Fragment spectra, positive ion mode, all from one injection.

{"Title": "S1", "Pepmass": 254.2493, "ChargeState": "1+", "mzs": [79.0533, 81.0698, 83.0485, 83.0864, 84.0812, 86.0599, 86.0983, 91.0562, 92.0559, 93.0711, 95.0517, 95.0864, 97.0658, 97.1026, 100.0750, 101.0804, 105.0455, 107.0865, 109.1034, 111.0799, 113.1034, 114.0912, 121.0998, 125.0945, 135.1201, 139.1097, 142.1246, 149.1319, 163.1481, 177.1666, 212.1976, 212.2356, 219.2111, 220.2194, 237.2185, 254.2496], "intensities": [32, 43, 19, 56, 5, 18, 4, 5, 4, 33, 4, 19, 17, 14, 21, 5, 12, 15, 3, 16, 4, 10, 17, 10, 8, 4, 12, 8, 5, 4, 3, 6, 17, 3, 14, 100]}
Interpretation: Ion formula C16H32NO+; adduct and structure open. (p = 0.93). tR 3.3 min.

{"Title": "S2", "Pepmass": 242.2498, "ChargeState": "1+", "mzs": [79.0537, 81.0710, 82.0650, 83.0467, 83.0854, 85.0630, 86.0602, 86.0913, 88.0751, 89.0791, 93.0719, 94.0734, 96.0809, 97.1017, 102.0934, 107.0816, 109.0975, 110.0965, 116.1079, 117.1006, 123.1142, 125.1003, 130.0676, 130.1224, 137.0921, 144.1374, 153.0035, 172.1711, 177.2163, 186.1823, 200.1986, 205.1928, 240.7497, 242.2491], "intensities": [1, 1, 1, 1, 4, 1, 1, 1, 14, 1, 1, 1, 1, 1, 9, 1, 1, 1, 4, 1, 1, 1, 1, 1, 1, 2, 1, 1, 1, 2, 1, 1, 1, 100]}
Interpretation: Likely formula C15H31NO ([M+H]+, ion C15H32NO+). (p = 0.93). tR 3.4 min.

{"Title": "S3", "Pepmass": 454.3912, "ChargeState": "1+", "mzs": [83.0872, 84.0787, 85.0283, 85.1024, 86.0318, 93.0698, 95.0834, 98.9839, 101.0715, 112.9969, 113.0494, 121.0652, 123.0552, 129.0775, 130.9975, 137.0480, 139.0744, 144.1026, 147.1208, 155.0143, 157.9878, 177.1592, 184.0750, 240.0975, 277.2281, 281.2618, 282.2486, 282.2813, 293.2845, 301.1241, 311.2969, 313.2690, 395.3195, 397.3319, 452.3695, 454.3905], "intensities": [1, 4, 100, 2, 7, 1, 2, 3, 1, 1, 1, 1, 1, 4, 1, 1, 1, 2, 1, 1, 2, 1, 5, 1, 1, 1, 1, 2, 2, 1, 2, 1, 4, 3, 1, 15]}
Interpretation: [M+H]+ of CAR 20:1, C27H51NO4 (rule-based lipid annotation). Double-bond position and branching are not determined. tR 3.4 min.

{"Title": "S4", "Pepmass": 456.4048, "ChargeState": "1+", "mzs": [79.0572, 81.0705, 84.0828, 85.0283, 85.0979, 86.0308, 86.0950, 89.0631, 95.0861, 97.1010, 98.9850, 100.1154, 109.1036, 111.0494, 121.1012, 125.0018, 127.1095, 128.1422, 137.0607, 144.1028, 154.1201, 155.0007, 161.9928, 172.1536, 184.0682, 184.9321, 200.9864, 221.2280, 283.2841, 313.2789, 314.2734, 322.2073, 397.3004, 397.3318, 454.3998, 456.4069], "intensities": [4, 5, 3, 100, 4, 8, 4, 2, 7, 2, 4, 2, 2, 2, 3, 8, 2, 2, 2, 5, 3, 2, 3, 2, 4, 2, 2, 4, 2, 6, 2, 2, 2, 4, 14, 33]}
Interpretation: Main product ions: 397.3318 C24H45O4+, 144.1028 C7H14NO2+, 95.0861 C7H11+, 86.0950 C5H12N+, 85.0283 C4H5O2+, 81.0705 C6H9+. Fragments are those of a acylcarnitine. Mass fits CAR 20:0, C27H53NO4, as [M+H]+. Branching and the place of the chain on the backbone are not determined. tR 3.6 min.

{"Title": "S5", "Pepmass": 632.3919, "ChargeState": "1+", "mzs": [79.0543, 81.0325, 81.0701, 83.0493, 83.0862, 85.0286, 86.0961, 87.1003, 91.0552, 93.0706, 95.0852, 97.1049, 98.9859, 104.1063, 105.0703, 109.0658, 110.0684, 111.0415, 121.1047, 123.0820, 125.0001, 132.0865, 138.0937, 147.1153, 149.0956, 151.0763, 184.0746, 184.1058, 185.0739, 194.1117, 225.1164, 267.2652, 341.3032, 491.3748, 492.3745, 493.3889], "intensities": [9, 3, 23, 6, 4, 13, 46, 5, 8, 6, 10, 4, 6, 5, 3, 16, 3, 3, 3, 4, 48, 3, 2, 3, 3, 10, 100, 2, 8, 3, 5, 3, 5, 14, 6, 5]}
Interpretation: Ion formula C32H59NO9P+; adduct and structure open. (p = 0.92). tR 3.6 min.

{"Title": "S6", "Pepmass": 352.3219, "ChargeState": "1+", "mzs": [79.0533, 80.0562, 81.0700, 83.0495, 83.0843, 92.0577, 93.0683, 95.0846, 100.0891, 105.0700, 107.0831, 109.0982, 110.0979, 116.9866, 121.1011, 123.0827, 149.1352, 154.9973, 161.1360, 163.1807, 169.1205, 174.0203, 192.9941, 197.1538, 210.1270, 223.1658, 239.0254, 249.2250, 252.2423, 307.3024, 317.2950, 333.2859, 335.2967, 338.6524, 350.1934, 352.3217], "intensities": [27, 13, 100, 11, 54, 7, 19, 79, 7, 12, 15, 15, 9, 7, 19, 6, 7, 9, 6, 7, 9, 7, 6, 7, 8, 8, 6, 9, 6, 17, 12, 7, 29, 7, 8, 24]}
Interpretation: Ion formula C22H42NO2+; adduct and structure open. (p = 0.94). tR 3.6 min.

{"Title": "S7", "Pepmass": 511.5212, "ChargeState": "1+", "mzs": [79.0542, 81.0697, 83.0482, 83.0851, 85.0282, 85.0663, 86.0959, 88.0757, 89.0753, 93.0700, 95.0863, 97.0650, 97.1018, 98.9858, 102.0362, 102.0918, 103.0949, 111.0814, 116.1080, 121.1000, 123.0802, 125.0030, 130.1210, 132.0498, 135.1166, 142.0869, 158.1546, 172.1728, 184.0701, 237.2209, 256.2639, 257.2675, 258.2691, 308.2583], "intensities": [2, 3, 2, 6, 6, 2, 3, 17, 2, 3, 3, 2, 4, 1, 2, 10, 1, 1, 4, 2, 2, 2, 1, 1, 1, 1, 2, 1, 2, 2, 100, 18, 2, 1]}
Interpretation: Ion formula C32H67N2O2+; adduct and structure open. (p = 1.00). tR 3.7 min.

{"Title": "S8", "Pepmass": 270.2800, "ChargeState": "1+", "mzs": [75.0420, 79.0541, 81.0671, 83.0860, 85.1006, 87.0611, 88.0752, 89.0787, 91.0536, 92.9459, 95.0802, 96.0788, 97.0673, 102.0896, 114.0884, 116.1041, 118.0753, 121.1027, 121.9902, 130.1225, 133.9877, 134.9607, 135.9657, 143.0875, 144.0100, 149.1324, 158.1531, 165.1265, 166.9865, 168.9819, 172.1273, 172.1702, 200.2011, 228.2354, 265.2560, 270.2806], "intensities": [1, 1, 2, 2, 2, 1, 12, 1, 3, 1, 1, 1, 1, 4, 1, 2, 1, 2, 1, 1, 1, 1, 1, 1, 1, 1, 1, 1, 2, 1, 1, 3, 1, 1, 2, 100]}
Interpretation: Fragments: 172.1702 C10H22NO+, 121.1027 C9H13+, 102.0896 C5H12NO+, 88.0752 C4H10NO+, 85.1006 C6H13+, 83.0860 C6H11+. Ion formula C17H36NO+; adduct and structure open. (p = 0.92). tR 3.8 min.
Possible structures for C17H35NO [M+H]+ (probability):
  Heptadecanamide, CCCCCCCCCCCCCCCCC(N)=O 0.10
  Capsi-amide, CC(=O)NCCCCCCCCCCCCC(C)C 0.10
  N-Methyl hexadecanamide, CCCCCCCCCCCCCCCC(=O)NC 0.04
  none of these 0.76

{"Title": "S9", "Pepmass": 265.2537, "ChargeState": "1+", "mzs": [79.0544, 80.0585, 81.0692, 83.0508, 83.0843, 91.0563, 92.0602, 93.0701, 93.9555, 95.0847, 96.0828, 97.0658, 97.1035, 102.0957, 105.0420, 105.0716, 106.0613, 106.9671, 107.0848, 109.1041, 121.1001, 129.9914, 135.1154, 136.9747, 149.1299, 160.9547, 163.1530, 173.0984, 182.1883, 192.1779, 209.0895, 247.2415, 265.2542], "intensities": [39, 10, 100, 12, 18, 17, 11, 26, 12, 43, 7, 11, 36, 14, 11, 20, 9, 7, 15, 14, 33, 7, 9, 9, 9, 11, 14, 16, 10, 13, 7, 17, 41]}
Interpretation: Peaks explained: 121.1001 C9H13+, 95.0847 C7H11+, 81.0692 C6H9+, 79.0544 C6H7+. Ion formula C18H33O+; adduct and structure open. May be an in-source fragment. (p = 0.91). tR 3.8 min.

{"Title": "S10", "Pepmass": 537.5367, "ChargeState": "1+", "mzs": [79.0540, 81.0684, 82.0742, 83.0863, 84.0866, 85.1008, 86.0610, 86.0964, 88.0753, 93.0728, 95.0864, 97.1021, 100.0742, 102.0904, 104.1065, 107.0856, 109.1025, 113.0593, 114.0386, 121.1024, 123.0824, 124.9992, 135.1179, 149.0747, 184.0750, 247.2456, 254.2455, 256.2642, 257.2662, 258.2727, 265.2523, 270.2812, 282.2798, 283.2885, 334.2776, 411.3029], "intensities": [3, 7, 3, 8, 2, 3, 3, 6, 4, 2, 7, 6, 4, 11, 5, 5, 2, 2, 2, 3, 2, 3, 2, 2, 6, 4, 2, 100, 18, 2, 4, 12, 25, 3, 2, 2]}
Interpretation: Ion formula C34H69N2O2+; adduct and structure open. (p = 0.90). tR 3.8 min.

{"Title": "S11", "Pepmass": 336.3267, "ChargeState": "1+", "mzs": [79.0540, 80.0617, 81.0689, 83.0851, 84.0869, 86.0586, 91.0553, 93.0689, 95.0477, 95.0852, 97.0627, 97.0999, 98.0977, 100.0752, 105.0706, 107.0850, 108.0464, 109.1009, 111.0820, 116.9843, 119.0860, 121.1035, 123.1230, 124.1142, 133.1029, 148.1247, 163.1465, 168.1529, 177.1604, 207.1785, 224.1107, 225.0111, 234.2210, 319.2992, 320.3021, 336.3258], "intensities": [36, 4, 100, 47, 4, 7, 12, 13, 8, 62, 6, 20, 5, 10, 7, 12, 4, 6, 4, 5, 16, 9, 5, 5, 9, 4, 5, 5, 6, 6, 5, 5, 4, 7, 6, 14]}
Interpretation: Ion formula probably C22H42NO+. (p = 0.79). tR 4.4 min.

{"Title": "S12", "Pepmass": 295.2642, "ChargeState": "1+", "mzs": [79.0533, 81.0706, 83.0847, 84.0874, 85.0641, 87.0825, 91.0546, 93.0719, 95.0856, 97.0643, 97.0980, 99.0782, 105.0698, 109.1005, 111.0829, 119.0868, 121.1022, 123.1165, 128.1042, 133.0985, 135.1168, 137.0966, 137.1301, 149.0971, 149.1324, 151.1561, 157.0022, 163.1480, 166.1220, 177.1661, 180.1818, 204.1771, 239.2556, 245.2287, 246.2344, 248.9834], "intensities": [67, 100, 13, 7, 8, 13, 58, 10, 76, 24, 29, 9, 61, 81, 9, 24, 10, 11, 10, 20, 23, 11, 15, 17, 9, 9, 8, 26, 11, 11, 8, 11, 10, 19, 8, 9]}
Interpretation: Ion formula C19H35O2+; adduct and structure open. (p = 0.98). tR 4.6 min.

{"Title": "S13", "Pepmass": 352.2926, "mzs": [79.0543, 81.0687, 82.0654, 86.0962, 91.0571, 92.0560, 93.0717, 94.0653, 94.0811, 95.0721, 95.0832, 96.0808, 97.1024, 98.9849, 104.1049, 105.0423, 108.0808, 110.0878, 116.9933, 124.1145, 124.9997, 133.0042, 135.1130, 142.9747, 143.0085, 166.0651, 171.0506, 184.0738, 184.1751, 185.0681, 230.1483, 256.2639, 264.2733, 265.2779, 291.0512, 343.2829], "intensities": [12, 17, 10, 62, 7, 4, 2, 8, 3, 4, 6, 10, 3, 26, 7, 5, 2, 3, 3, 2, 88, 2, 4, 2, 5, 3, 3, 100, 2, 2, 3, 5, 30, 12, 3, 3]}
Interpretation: Unassigned. tR 5.0 min.

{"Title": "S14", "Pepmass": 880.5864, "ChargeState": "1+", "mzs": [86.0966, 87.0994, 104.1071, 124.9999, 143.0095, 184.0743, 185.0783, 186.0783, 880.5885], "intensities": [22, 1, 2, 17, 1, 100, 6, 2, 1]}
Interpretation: Fragments are those of a phosphatidylcholine. Mass fits PC 44:11, C52H82NO8P, as [M+H]+. Sum composition; the individual chains are not resolved. tR 5.2 min.

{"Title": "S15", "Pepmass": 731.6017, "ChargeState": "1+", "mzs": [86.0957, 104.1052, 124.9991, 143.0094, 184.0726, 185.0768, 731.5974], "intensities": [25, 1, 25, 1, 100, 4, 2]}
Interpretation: Ion formula C41H84N2O6P+; adduct and structure open. (p = 1.00). tR 5.7 min.

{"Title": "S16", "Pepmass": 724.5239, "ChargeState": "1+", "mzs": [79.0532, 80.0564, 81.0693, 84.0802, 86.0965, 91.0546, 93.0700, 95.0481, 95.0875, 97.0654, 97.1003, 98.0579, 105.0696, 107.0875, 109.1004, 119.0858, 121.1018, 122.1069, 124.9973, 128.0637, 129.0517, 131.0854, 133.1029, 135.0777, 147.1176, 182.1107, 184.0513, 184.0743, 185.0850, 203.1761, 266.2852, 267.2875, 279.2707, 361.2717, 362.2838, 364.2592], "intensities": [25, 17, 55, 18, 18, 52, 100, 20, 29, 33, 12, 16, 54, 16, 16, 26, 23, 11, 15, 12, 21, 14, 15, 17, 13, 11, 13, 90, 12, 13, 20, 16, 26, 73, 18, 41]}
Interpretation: Peaks explained: 361.2717 C23H37O3+, 105.0696 C8H9+, 93.0700 C7H9+, 81.0693 C6H9+. Likely formula C41H74NO7P ([M+H]+, ion C41H75NO7P+). (p = 0.96). tR 6.3 min.

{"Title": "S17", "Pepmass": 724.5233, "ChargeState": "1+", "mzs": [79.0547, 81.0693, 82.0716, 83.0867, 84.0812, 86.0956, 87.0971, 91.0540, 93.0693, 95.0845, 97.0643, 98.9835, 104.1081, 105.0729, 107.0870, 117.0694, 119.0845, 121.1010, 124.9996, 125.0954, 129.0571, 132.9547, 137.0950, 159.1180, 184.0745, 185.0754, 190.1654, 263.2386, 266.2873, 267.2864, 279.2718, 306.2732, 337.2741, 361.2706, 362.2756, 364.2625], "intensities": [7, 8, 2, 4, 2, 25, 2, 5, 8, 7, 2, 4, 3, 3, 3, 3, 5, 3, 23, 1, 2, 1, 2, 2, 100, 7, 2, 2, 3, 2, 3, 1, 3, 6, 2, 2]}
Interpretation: Ion formula probably C41H75NO7P+. tR 6.8 min.

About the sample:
Sample origin: Mus musculus
Mass spectrometer: maXis
Sample: health: uninfected control; material: heart tissue
Study: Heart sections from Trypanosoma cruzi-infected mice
